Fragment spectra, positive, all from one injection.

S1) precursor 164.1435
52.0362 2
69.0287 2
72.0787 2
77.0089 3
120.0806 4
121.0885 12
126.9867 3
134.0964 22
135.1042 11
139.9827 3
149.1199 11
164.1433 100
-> Ion C11H18N+, likely [M+H]+ of C11H17N; structure open. Retention time: 1085 s.
Peak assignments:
164.1433 precursor
149.1199 C10H15N+•
135.1042 C9H13N+•
134.0964 C9H12N+ (loss of C2H6)
121.0885 C8H11N+•
120.0806 C8H10N+ (loss of C3H8)

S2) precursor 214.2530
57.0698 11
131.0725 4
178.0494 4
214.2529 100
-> Ion formula C14H32N+; adduct and structure open. Retention time: 1085 s.
Peak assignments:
214.2529 precursor
57.0698 C4H9+

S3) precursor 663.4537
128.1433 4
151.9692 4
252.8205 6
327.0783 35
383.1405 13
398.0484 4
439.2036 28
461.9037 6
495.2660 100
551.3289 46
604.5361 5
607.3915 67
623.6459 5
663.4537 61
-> C42H63O4P, [M+H]+: Tris(2,4-di-tert-butylphenyl)phosphate or an isomer (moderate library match). CC(C)(C)c1ccc(OP(=O)(Oc2ccc(C(C)(C)C)cc2C(C)(C)C)Oc2ccc(C(C)(C)C)cc2C(C)(C)C)c(C(C)(C)C)c1. Retention time: 1086 s.
Peak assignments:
663.4537 precursor
607.3915 C38H56O4P+ (loss of C4H8)
551.3289 C34H48O4P+
495.2660 C30H40O4P+
439.2036 C26H32O4P+
383.1405 C22H24O4P+

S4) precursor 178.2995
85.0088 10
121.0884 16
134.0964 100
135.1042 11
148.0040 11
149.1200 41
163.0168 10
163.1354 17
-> No annotation. Retention time: 1086 s.

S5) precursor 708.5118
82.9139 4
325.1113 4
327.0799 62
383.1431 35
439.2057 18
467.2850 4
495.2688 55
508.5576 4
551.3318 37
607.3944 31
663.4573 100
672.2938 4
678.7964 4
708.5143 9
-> Unassigned. Retention time: 1087 s.

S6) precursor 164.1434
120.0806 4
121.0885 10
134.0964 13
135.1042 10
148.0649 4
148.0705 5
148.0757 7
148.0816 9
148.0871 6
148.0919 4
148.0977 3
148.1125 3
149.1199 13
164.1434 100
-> Ion formula C11H18N+; adduct and structure open. Retention time: 1088 s.
Chance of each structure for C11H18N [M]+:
(2-ethylphenyl)-trimethylazanium, CCc1ccccc1[N+](C)(C)C 0.07
diethyl-methyl-phenylazanium, CC[N+](C)(CC)c1ccccc1 0.06
ethyl-dimethyl-(2-methylphenyl)azanium, CC[N+](C)(C)c1ccccc1C 0.04
ethyl-dimethyl-(4-methylphenyl)azanium, CC[N+](C)(C)c1ccc(C)cc1 0.03
not listed 0.80
Peak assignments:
164.1434 precursor
149.1199 C10H15N+•
148.1125 C10H14N+ (loss of CH4)
135.1042 C9H13N+•
134.0964 C9H12N+ (loss of C2H6)
121.0885 C8H11N+•
120.0806 C8H10N+ (loss of C3H8)

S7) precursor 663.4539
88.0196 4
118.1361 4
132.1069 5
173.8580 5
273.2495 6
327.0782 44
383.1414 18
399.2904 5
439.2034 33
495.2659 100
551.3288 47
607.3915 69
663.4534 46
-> Level 3: C42H63O4P | [M+H]+ | Tris(2,4-di-tert-butylphenyl)phosphate or isomer | CC(C)(C)c1cc(C(C)(C)C)ccc1OP(=O)(Oc1ccc(C(C)(C)C)cc1C(C)(C)C)Oc1ccc(C(C)(C)C)cc1C(C)(C)C Co-elutes with S5, which gives this ion as a fragment: possibly formed in the source. Retention time: 1088 s.
Peak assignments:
663.4534 precursor
607.3915 C38H56O4P+ (loss of C4H8)
551.3288 C34H48O4P+
495.2659 C30H40O4P+
439.2034 C26H32O4P+
383.1414 C22H24O4P+

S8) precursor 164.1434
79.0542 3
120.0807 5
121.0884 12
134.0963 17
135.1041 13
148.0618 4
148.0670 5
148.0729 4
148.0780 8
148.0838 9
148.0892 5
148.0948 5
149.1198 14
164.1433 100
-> Ion formula C11H18N+; adduct and structure open. Retention time: 1091 s.
Chance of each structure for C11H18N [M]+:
(2-ethylphenyl)-trimethylazanium, CCc1ccccc1[N+](C)(C)C 0.07
diethyl-methyl-phenylazanium, CC[N+](C)(CC)c1ccccc1 0.06
ethyl-dimethyl-(2-methylphenyl)azanium, CC[N+](C)(C)c1ccccc1C 0.04
ethyl-dimethyl-(4-methylphenyl)azanium, CC[N+](C)(C)c1ccc(C)cc1 0.03
not listed 0.80
Peak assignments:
164.1433 precursor
149.1198 C10H15N+•
135.1041 C9H13N+•
134.0963 C9H12N+ (loss of C2H6)
121.0884 C8H11N+•
120.0807 C8H10N+ (loss of C3H8)
79.0542 C6H7+ (loss of C5H11N)

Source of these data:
Source: Escherichia coli
Acquired on: Orbitrap Fusion Lumos
Preparation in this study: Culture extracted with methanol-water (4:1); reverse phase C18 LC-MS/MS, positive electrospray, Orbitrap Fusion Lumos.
Bile acid set: unconjugated (CD)
Strain: BL21(DE3)
Treatment: untreated
Method: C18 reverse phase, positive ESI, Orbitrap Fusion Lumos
Extract: methanol-water (4:1)
Genotype: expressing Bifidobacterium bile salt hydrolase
Material: bacterial culture
Dataset: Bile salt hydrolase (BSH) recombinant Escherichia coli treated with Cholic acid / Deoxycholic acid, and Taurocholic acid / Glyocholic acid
